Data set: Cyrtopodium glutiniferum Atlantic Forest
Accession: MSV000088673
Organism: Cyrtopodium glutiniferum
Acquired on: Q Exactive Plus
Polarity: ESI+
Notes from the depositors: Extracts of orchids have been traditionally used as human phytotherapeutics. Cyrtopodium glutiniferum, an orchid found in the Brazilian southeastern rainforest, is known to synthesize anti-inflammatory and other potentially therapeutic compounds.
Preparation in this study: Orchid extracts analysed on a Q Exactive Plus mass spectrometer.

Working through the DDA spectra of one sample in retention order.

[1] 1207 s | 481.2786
{201.0375, 52} (C6H10NaO6+);{203.0531, 988} (C6H12NaO6+);{204.0569, 55};{283.1733, 41};{481.2811, 999} (C24H42NaO8+ precursor).
Call: C24H42NaO8+; most likely C24H42O8 as [M+Na]+. No structure assigned. Confidence 0.91.

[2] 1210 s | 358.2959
{60.0454, 493} (C2H6NO+);{67.0550, 91} (C5H7+);{69.0707, 164} (C5H9+);{81.0706, 349} (C6H9+);{83.0861, 232} (C6H11+);{88.0400, 282} (C3H6NO2+);{93.0706, 68} (C7H9+);{95.0862, 340} (C7H11+);{97.1019, 74} (C7H13+);{106.0506, 999} (C3H8NO3+);{109.1018, 299} (C8H13+);{271.2276, 167} (C16H31O3+ (loss of C4H9NO));{277.2180, 333} (C18H29O2+ (loss of C2H11NO2));{295.2280, 900} (C18H31O3+ (loss of C2H9NO));{296.2306, 177};{340.2498, 381};{341.2508, 157};{358.2973, 123} (C20H40NO4+ precursor).
Call: The ion is C20H40NO4+. Likely class: Carboxylic acids and derivatives. Confidence 1.00.

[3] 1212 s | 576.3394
{67.0549, 214} (C5H7+);{69.0344, 102} (C4H5O+);{73.0291, 284} (C3H5O2+);{81.0341, 100} (C5H5O+);{81.0706, 603} (C6H9+);{85.0291, 672} (C4H5O2+);{95.0863, 457} (C7H11+);{97.0288, 97} (C5H5O2+);{101.0241, 999} (C4H5O3+);{109.1018, 326} (C8H13+);{119.0343, 190} (C4H7O4+);{123.1171, 95} (C9H15+);{127.0398, 432} (C6H7O3+);{145.0498, 171} (C6H9O4+);{263.0763, 181};{279.2337, 476} (C18H31O2+);{297.2435, 553} (C18H33O3+);{523.2880, 211}.
Call: C28H50NO11+; most likely C28H46O11 as [M+NH4]+. No structure assigned. Confidence 0.96.

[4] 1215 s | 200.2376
{55.0551, 12} (C4H7+);{57.0708, 120} (C4H9+);{71.0864, 92} (C5H11+);{74.0972, 56} (C4H12N+);{75.1007, 29};{85.1020, 39} (C6H13+);{95.0609, 22};{100.0762, 13};{111.0558, 14};{123.0559, 47};{126.0921, 21};{137.0714, 13};{158.0816, 13};{165.0663, 13};{182.0821, 13};{183.0765, 34};{183.1134, 25};{200.2378, 999} (C13H30N+ precursor).
Call: The ion is C13H30N+. Likely class: Organonitrogen compounds. Confidence 1.00.

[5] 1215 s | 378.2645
{56.0504, 113} (C3H6N+);{74.0609, 507} (C3H8NO+);{79.0549, 73} (C6H7+);{91.0549, 82} (C7H7+);{93.0705, 84} (C7H9+);{102.0557, 495} (C4H8NO2+);{105.0705, 102} (C8H9+);{107.0863, 72} (C8H11+);{119.0863, 113} (C9H11+);{120.0662, 999} (C4H10NO3+);{133.1015, 85} (C10H13+);{135.1171, 59} (C10H15+);{147.1175, 100} (C11H15+);{161.1329, 97} (C12H17+);{175.1490, 68} (C13H19+);{241.1958, 72} (C18H25+);{259.2061, 175} (C18H27O+);{378.2654, 715} (C22H36NO4+ precursor).
Call: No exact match. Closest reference: FA 20:4 amide of threonine ([M+H]+ 406.2952), shifted by -28.0313 (-C2H4). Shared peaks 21, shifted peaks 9. Formula C22H35NO4, [M+H]+. Most simply C2H4 fewer (chain two carbons shorter), position undetermined. The scaffold is a hypothesis.

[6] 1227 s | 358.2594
{55.0550, 42} (C4H7+);{57.0344, 59} (C3H5O+);{60.0453, 616} (C2H6NO+);{67.0550, 63} (C5H7+);{69.0707, 129} (C5H9+);{81.0705, 142} (C6H9+);{83.0862, 51} (C6H11+);{88.0400, 190} (C3H6NO2+);{95.0862, 200} (C7H11+);{97.1016, 95} (C7H13+);{106.0505, 999} (C3H8NO3+);{109.1018, 111} (C8H13+);{121.1018, 41} (C9H13+);{271.2277, 160} (C16H31O3+ (loss of C3H5NO2));{296.2314, 41};{340.2486, 421};{341.2502, 98};{358.2596, 493} (C19H36NO5+ precursor).
Call: C19H36NO5+; most likely C19H35NO5 as [M+H]+. No structure assigned. Likely class: Carboxylic acids and derivatives. Confidence 0.96.
Chance of each structure for C19H35NO5 [M+H]+: CCCCCCC(=O)CCCCCCCCC(=O)NC(CO)C(=O)O (in silico), p=9%; CCCCCCCC(=O)CCCCCCCC(=O)NC(CO)C(=O)O (in silico), p=3%; not listed, p=88%

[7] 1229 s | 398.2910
{56.0503, 66} (C3H6N+);{74.0609, 473} (C3H8NO+);{81.0707, 56} (C6H9+);{93.0703, 42} (C7H9+);{95.0860, 115} (C7H11+);{102.0557, 454} (C4H8NO2+);{120.0662, 999} (C4H10NO3+);{121.0693, 53};{172.2237, 42};{380.2790, 103}.
Call: C22H40NO5+; most likely C22H39NO5 as [M+H]+. No structure assigned. Likely class: Carboxylic acids and derivatives. Confidence 0.80.

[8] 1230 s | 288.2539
{57.0708, 71} (C4H9+);{70.0660, 202} (C4H8N+);{71.0864, 46} (C5H11+);{88.0764, 999} (C4H10NO+);{90.9774, 240};{106.0869, 290} (C4H12NO2+);{220.9352, 101};{227.2012, 349} (C14H27O2+ (loss of C2H7NO));{228.2049, 62};{288.2538, 425} (C16H34NO3+ precursor).
Call: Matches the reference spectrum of Lauryl diethanolamide. Formula C16H33NO3, ion [M+H]+, structure CCCCCCCCCCCC(=O)N(CCO)CCO. Chain isomers are possible. (Fatty Acyls)

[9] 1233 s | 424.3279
{57.0344, 999} (C3H5O+);{59.0500, 336} (C3H7O+);{77.9668, 71};{89.0605, 89} (C4H9O2+);{90.9773, 394};{99.0811, 301} (C6H11O+);{107.0497, 101} (C7H7O+);{115.0763, 125} (C6H11O2+);{117.0916, 71} (C6H13O2+);{157.1228, 672} (C9H17O2+);{175.1341, 126} (C9H19O3+);{215.1637, 86};{252.1269, 67};{288.9219, 81};{341.9754, 66};{357.2026, 685};{407.2997, 531};{408.2996, 100}.
Call: C21H46NO7+; most likely C21H42O7 as [M+NH4]+. No structure assigned. Likely class: Organooxygen compounds. Confidence 0.95.
Chance of each structure for C21H42O7 [M+NH4]+: C=CCOCC(C)OCC(C)OCC(C)OCC(C)OCC(C)OCC(C)O, p=35%; 1,5,9,13,17,21,25-heptaoxacyclooctacosane, C1COCCCOCCCOCCCOCCCOCCCOCCCOC1, p=4%; not listed, p=61%

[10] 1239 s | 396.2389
{60.0453, 469} (C2H6NO+);{67.0551, 235} (C5H7+);{79.0551, 150} (C6H7+);{93.0707, 125} (C7H9+);{106.0506, 241} (C3H8NO3+);{107.0863, 190} (C8H11+);{125.0967, 132} (C8H13O+);{165.0916, 999} (C10H13O2+);{194.1181, 398} (C11H16NO2+);{212.1286, 265} (C11H18NO3+);{230.1393, 115} (C11H20NO4+);{240.1244, 120} (C12H18NO4+);{258.1346, 687} (C12H20NO5+);{291.1961, 685} (C18H27O3+);{292.1996, 144};{378.2279, 438};{379.2339, 138};{396.2330, 344}.
Call: C21H34NO6+; most likely C21H33NO6 as [M+H]+. No structure assigned. Confidence 0.97.

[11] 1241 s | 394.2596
{56.0503, 170} (C3H6N+);{74.0609, 572} (C3H8NO+);{93.0704, 60} (C7H9+);{102.0557, 559} (C4H8NO2+);{120.0661, 999} (C4H10NO3+);{131.0858, 57} (C10H11+);{151.1120, 127};{177.1275, 104};{275.2014, 174};{365.0648, 129};{376.2476, 112};{394.2639, 174} (C22H36NO5+ precursor).
Call: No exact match. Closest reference: 3-hydroxylauroyl threonine, CCCCCCCCCC(O)CC(=O)NC(C(=O)O)C(C)O ([M+H]+ 318.2275), shifted by +76.0313 (+C6H4). (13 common, 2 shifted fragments) That gives C22H35NO5 ([M+H]+). The link is tentative.

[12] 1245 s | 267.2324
{67.0550, 444} (C5H7+);{69.0708, 999} (C5H9+);{71.0865, 560} (C5H11+);{73.0292, 605} (C3H5O2+);{81.0707, 702} (C6H9+);{83.0863, 835} (C6H11+);{89.0604, 415};{90.9774, 458};{93.0706, 427} (C7H9+);{95.0863, 660} (C7H11+);{97.1019, 511} (C7H13+);{99.0811, 495} (C6H11O+);{109.1017, 537} (C8H13+);{131.0495, 749};{136.0622, 441};{151.1121, 972} (C10H15O+);{249.1859, 621};{267.2325, 429} (C17H31O2+ precursor).
Call: C17H31O2+; most likely C17H30O2 as [M+H]+. No structure assigned. Confidence 0.94.

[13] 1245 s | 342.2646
{60.0454, 391} (C2H6NO+);{67.0549, 46} (C5H7+);{69.0706, 59} (C5H9+);{80.9485, 58};{81.0705, 56} (C6H9+);{83.0863, 45} (C6H11+);{88.0400, 87} (C3H6NO2+);{95.0863, 84} (C7H11+);{106.0505, 999} (C3H8NO3+);{109.1013, 62} (C8H13+);{240.2105, 71};{240.2327, 939} (C15H30NO+);{342.2668, 163} (C19H36NO4+ precursor).
Call: The ion is C19H36NO4+. Likely class: Carboxylic acids and derivatives. Confidence 1.00.

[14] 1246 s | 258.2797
{57.0706, 46} (C4H9+);{71.0863, 19} (C5H11+);{72.0816, 108} (C4H10N+);{86.0969, 11} (C5H12N+);{90.0922, 79} (C4H12NO+);{114.0916, 13};{119.0857, 12};{121.1012, 12};{131.0863, 13};{132.9870, 14};{145.1009, 14};{163.0871, 19};{181.0984, 20};{205.0991, 24};{223.1082, 21};{240.2669, 12};{241.1183, 42};{258.2799, 999} (C16H36NO+ precursor).
Call: The ion is C16H36NO+. Likely class: Organonitrogen compounds. Confidence 1.00.

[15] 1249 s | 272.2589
{57.0706, 65} (C4H9+);{58.0661, 152} (C3H8N+);{100.0763, 572} (C5H10NO+);{104.0714, 135} (C4H10NO2+);{254.2482, 75};{255.1357, 56};{272.2593, 999} (C16H34NO2+ precursor).
Call: C16H34NO2+; most likely C16H33NO2 as [M+H]+. No structure assigned. Confidence 0.90.
Chance of each structure for C16H33NO2 [M+H]+: 4-dodecyl-4-oxidomorpholin-4-ium, CCCCCCCCCCCC[N+]1([O-])CCOCC1, p=23%; not listed, p=77%

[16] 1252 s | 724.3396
{69.0343, 999} (C4H5O+);{70.0377, 41};{87.0448, 107} (C4H7O2+);{155.0706, 208} (C8H11O3+);{259.1183, 53} (C12H19O6+);{345.1552, 98};{431.1918, 52}.
Call: C32H54NO17+; most likely C32H50O17 as [M+NH4]+. No structure assigned. Likely class: Carboxylic acids and derivatives. Confidence 0.93.
Chance of each structure for C32H50O17 [M+NH4]+: CC(O)CC(=O)OC(C)CC(=O)OC(C)CC(=O)OC(C)CC(=O)OC(C)CC(=O)OC(C)CC(=O)OC(C)CC(=O)OC(C)CC(=O)O (in silico), p=23%; not listed, p=77%

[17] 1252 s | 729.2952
{195.0634, 226} (C8H12NaO4+);{196.0674, 18};{213.0744, 88} (C8H14NaO5+);{281.1004, 396} (C12H18NaO6+);{282.1044, 64};{299.1115, 106} (C12H20NaO7+);{367.1374, 210} (C16H24NaO8+);{368.1427, 39};{385.1464, 68} (C25H21O4+);{453.1765, 96} (C20H30NaO10+);{471.1854, 40} (C20H32NaO11+);{539.2126, 22} (C24H36NaO12+);{729.2953, 999} (C32H50NaO17+ precursor).
Call: C32H50NaO17+; most likely C32H50O17 as [M+Na]+. No structure assigned. Likely class: Carboxylic acids and derivatives. Confidence 0.99.
Chance of each structure for C32H50O17 [M+Na]+: CC(O)CC(=O)OC(C)CC(=O)OC(C)CC(=O)OC(C)CC(=O)OC(C)CC(=O)OC(C)CC(=O)OC(C)CC(=O)OC(C)CC(=O)O (in silico), p=23%; not listed, p=77%

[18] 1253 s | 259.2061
{67.0550, 118} (C5H7+);{81.0341, 96} (C5H5O+);{81.0705, 115} (C6H9+);{91.0548, 164} (C7H7+);{93.0704, 137} (C7H9+);{95.0861, 138} (C7H11+);{105.0704, 270} (C8H9+);{107.0861, 91} (C8H11+);{119.0861, 246} (C9H11+);{121.1015, 114} (C9H13+);{131.0859, 128} (C10H11+);{133.1017, 312} (C10H13+);{145.1013, 122} (C11H13+);{147.1172, 123} (C11H15+);{159.1174, 147} (C12H15+);{232.1085, 129};{241.1954, 97} (C18H25+ (loss of H2O));{259.2062, 999} (C18H27O+ precursor).
Call: The ion is C18H27O+. Confidence 1.00.

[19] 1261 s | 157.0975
{70.0659, 190} (C4H8N+ (loss of C3H5NO2));{84.0816, 373} (C5H10N+ (loss of C2H3NO2));{94.0657, 175} (C6H8N+ (loss of CH5NO2));{95.0500, 334} (C6H7O+ (loss of CH6N2O));{95.0611, 312} (C5H7N2+ (loss of C2H6O2));{98.0607, 496} (C5H8NO+ (loss of C2H5NO));{100.0763, 157} (C5H10NO+ (loss of C2H3NO));{102.0920, 315} (C5H12NO+ (loss of C2HNO));{109.0766, 241} (C6H9N2+ (loss of CH4O2));{112.0763, 709} (C6H10NO+ (loss of CH3NO));{116.0713, 360} (C5H10NO2+ (loss of C2H3N));{121.0765, 412} (C7H9N2+ (loss of 2 H2O));{128.0627, 286};{129.0706, 522};{139.0870, 999} (C7H11N2O+ (loss of H2O));{140.0711, 549} (C7H10NO2+ (loss of NH3));{140.0902, 162};{157.0974, 878} (C7H13N2O2+ precursor).
Call: The ion is C7H13N2O2+. Confidence 0.98.

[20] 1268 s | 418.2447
{55.0551, 236} (C4H7+);{67.0549, 60} (C5H7+);{83.0500, 64} (C5H7O+);{90.9774, 53};{95.0864, 65} (C7H11+);{101.0605, 461} (C5H9O2+);{109.1020, 59} (C8H13+);{111.0446, 406} (C6H7O2+);{129.0553, 717} (C6H9O3+);{147.0656, 593} (C6H11O4+);{149.0238, 73} (C8H5O3+);{183.1023, 217} (C10H15O3+);{201.1129, 577} (C10H17O4+);{202.1158, 64};{329.1610, 71} (C16H25O7+ (loss of C4H11NO));{401.2184, 999} (C20H33O8+ (loss of NH3));{402.2215, 210};{418.2500, 269} (C20H36NO8+ precursor).
Call: The ion is C20H36NO8+. Confidence 1.00.

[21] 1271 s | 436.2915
{69.0344, 148} (C4H5O+);{81.0340, 50} (C5H5O+);{81.0706, 113} (C6H9+);{85.0292, 999} (C4H5O2+);{95.0863, 223} (C7H11+);{97.0291, 248} (C5H5O2+);{97.1019, 50} (C7H13+);{109.0288, 88} (C6H5O2+);{109.1017, 133} (C8H13+);{123.1171, 40} (C9H15+);{127.0396, 267} (C6H7O3+);{145.0500, 369} (C6H9O4+);{149.0238, 84} (C8H5O3+);{193.1961, 82} (C14H25+);{211.2062, 421} (C14H27O+);{212.2103, 41};{257.2112, 86};{401.2315, 100}.
Call: C21H42NO8+; most likely C21H38O8 as [M+NH4]+. No structure assigned. Confidence 0.94.

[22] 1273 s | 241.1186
{67.0550, 120} (C5H7+);{81.0342, 999} (C5H5O+);{81.0706, 258} (C6H9+);{93.0370, 236};{95.0862, 308} (C7H11+);{96.0813, 270} (C6H10N+);{110.0605, 322} (C6H8NO+);{121.0762, 125} (C7H9N2+);{135.0559, 111} (C7H7N2O+);{163.0873, 303} (C9H11N2O+ (loss of C2H6O3));{177.1028, 106} (C10H13N2O+ (loss of CH2O2 + H2O));{196.0977, 121} (C10H14NO3+ (loss of CH3NO));{205.0976, 206} (C11H13N2O2+ (loss of 2 H2O));{206.0820, 209} (C11H12NO3+ (loss of H2O + NH3));{223.1080, 299} (C11H15N2O3+ (loss of H2O));{223.1446, 284};{224.0926, 299} (C11H14NO4+ (loss of NH3));{241.1199, 934} (C11H17N2O4+ precursor).
Call: The ion is C11H17N2O4+. Confidence 0.98.

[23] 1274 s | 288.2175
{57.0706, 129} (C4H9+);{60.0453, 416} (C2H6NO+);{67.0549, 47} (C5H7+);{70.0658, 101} (C4H8N+);{71.0499, 315} (C4H7O+);{71.0863, 43} (C5H11+);{81.0705, 82} (C6H9+);{85.1017, 47} (C6H13+);{88.0399, 115} (C3H6NO2+);{88.0764, 353} (C4H10NO+);{90.9773, 900};{95.0861, 121} (C7H11+);{106.0505, 999} (C3H8NO3+);{106.0867, 112} (C4H12NO2+);{183.1739, 78};{220.9353, 371};{227.2009, 106} (C14H27O2+ (loss of CH3NO2)).
Call: The ion is C15H30NO4+. Likely class: Carboxylic acids and derivatives. Confidence 1.00.

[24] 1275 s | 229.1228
{58.0661, 225};{81.0341, 61} (C5H5O+);{86.0607, 123};{88.0765, 53};{97.0290, 58} (C5H5O2+);{98.0608, 240};{105.0706, 999} (C8H9+);{106.0740, 110};{137.0599, 94} (C8H9O2+ (loss of C7H8));{151.0759, 356} (C9H11O2+ (loss of C6H6));{151.0870, 64};{166.0869, 54};{182.0815, 55};{194.0824, 116};{211.1082, 52};{212.0661, 51};{212.0933, 102};{229.1215, 371} (C15H17O2+ precursor).
Call: C15H17O2+; most likely C15H16O2 as [M+H]+. No structure assigned. Likely class: Stilbenes. Confidence 0.97.
Chance of each structure for C15H16O2 [M+H]+: COc1cc(O)cc(CCc2ccccc2)c1, p=28%; not listed, p=72%

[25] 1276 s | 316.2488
{57.0708, 99} (C4H9+);{70.0659, 154} (C4H8N+);{71.0864, 71} (C5H11+);{73.0292, 776} (C3H5O2+);{88.0764, 133} (C4H10NO+);{95.0862, 59} (C7H11+);{116.0711, 999} (C5H10NO2+);{117.0745, 57};{134.0816, 242} (C5H12NO3+);{227.2011, 490} (C14H27O2+ (loss of C3H7NO2));{228.2045, 89};{298.2384, 149} (C17H32NO3+ (loss of H2O));{316.2492, 649} (C17H34NO4+ precursor).
Call: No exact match. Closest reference: Lauryl diethanolamide, CCCCCCCCCCCC(=O)N(CCO)CCO ([M+H]+ 288.2533), shifted by +27.9949 (+CO). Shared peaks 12, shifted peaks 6. That gives C17H33NO4 ([M+H]+). The link is tentative.

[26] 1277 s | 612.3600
{61.0293, 94} (C2H5O2+);{69.0344, 141} (C4H5O+);{73.0293, 56} (C3H5O2+);{81.0342, 41} (C5H5O+);{81.0703, 46} (C6H9+);{85.0292, 909} (C4H5O2+);{91.0398, 80} (C3H7O3+);{95.0862, 65} (C7H11+);{97.0290, 92} (C5H5O2+);{109.0288, 41} (C6H5O2+);{127.0396, 319} (C6H7O3+);{145.0501, 353} (C6H9O4+);{163.0606, 999} (C6H11O5+);{164.0643, 70};{225.2219, 107} (C15H29O+);{271.2275, 63} (C16H31O3+);{325.1143, 95} (C12H21O10+).
Call: C28H54NO13+; most likely C28H50O13 as [M+NH4]+. No structure assigned. Likely class: Fatty Acyls. Confidence 0.96.

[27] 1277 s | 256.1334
{67.0551, 50} (C5H7+);{69.0707, 63} (C5H9+);{81.0707, 77} (C6H9+);{95.0862, 95} (C7H11+);{128.0625, 41};{129.0705, 129} (C10H9+);{157.0652, 999} (C11H9O+ (loss of C5H9NO));{158.0688, 185};{225.0736, 88};{240.0973, 311}.
Call: The ion is C16H18NO2+. Confidence 0.98.

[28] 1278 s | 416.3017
{56.0504, 212} (C3H6N+);{57.0709, 120} (C4H9+);{67.0549, 65} (C5H7+);{69.0708, 51} (C5H9+);{74.0609, 672} (C3H8NO+);{81.0704, 81} (C6H9+);{93.0705, 72} (C7H9+);{95.0860, 80} (C7H11+);{102.0557, 491} (C4H8NO2+);{107.0858, 54} (C8H11+);{120.0661, 999} (C4H10NO3+);{380.2805, 260} (C22H38NO4+ (loss of 2 H2O));{381.2823, 91};{398.2912, 438} (C22H40NO5+ (loss of H2O));{399.2940, 101};{416.3000, 173} (C22H42NO6+ precursor).
Call: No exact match. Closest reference: 3-hydroxyhexadecanoyl homoserine, CCCCCCCCCCCCCC(O)CC(=O)NC(CCO)C(=O)O ([M+H]+ 374.2901), shifted by +42.0106 (+C2H2O). (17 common, 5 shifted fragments) So [M+H]+ of C22H41NO6. The scaffold is a hypothesis.

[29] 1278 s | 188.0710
{81.0343, 190} (C5H5O+);{83.0499, 34} (C5H7O+);{88.0223, 80};{90.0180, 63};{100.0763, 62};{106.9052, 205};{110.0607, 37};{128.0711, 92};{130.0656, 112} (C9H8N+ (loss of C2H2O2));{142.0866, 62};{144.0448, 59} (C9H6NO+ (loss of C2H4O));{145.0529, 177} (C9H7NO+•);{147.9313, 62};{160.0762, 772} (C10H10NO+ (loss of CO));{161.0810, 146};{170.0822, 112};{174.0556, 125} (C10H8NO2+ (loss of CH2));{188.0711, 999} (C11H10NO2+ precursor).
Call: The ion is C11H10NO2+. Confidence 0.98.
